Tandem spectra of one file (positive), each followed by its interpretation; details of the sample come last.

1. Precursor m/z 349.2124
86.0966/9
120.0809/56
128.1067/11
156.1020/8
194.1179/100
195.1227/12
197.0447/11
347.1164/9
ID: C19H29N2O4+; most likely C19H28N2O4 as [M+H]+. No structure assigned. Elutes at 4.7 min.
Annotated peaks: 194.1179: C11H16NO2+ | 156.1020: C8H14NO2+ | 128.1067: C7H14NO+ | 120.0809: C8H10N+ | 86.0966: C5H12N+
Chance of each structure for C19H28N2O4 [M+H]+: CCOC(=O)C(Cc1ccccc1)NC(=O)C(CC(C)C)NC(C)=O (in silico), p=0.21 | CCOC(=O)C(Cc1ccccc1)NC(=O)C(NC(C)=O)C(C)CC, p=0.08 | not listed, p=0.71

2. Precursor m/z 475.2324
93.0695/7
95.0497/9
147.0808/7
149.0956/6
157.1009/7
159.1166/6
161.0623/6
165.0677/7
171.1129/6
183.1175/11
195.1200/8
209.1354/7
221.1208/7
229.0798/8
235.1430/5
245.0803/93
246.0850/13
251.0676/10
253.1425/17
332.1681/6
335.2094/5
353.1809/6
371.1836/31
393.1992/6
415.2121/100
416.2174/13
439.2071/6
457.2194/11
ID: Composition C26H35O8+; not identified further. Elutes at 5.0 min.
Annotated peaks: 415.2121: C24H31O6+ | 371.1836: C22H27O5+ | 253.1425: C14H21O4+ | 245.0803: C14H13O4+ | 159.1166: C12H15+ | 157.1009: C12H13+ | 149.0956: C10H13O+ | 147.0808: C10H11O+ | 95.0497: C6H7O+ | 93.0695: C7H9+

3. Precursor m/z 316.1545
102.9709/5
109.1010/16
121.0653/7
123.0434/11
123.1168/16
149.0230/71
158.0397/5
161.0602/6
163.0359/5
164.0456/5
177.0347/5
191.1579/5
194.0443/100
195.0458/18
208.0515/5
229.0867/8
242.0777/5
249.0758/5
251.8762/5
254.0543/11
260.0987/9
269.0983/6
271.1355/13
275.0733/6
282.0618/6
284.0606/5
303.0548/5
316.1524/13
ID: Composition C18H22NO4+; not identified further. Elutes at 5.0 min.
Annotated peaks: 316.1524: C18H22NO4+ (precursor) | 194.0443: C9H8NO4+ | 161.0602: C10H9O2+ | 149.0230: C8H5O3+ | 123.1168: C9H15+ | 123.0434: C7H7O2+ | 121.0653: C8H9O+ | 109.1010: C8H13+

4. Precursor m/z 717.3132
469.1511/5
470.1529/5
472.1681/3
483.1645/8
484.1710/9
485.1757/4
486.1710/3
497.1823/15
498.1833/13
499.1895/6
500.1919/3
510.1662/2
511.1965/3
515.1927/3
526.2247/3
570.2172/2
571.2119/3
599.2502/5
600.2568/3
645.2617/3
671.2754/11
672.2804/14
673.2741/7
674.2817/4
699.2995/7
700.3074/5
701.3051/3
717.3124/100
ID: No annotation. Elutes at 6.4 min.

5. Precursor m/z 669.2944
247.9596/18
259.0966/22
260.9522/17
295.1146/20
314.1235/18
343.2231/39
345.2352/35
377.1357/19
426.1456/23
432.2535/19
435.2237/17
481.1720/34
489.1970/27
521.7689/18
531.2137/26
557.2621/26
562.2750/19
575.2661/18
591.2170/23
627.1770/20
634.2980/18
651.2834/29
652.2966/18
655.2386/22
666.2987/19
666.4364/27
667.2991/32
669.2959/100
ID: Ion C37H44F3N2O4S+; neutral C37H43F3N2O4S, RDBE 16; structure open. Elutes at 7.8 min.
Annotated peaks: 669.2959: C37H44F3N2O4S+ (precursor) | 651.2834: C37H42F3N2O3S+ | 634.2980: C37H41F3N2O4+• | 591.2170: C35H34F3O3S+ | 481.1720: C27H24F3N2O3+ | 314.1235: C12H22F2NO4S+

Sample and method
Organism or sample type: Citrus sinensis
MS platform: maXis 4G
Preparation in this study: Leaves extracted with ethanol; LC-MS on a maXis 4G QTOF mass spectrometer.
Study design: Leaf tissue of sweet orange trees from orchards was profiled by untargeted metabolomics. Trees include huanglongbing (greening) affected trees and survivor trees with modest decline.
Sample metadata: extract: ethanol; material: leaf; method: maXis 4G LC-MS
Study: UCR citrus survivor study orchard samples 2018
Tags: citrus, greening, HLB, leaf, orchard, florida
